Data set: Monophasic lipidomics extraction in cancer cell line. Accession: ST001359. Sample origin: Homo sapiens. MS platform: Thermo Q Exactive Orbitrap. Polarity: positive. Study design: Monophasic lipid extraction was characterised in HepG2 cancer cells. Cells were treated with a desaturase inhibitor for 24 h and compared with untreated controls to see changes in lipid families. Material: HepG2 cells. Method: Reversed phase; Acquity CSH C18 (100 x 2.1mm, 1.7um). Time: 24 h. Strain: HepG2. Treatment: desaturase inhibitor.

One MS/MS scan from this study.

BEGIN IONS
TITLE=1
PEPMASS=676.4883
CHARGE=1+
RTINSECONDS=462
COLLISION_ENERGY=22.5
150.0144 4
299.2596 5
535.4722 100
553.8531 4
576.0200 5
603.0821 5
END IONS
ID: Level 3: PE 31:1 | C36H70NO8P | [M+H]+. Only the total of carbons and double bonds is known.
Peaks:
  299.2596 = C18H35O3+
  535.4722 = C34H63O4+
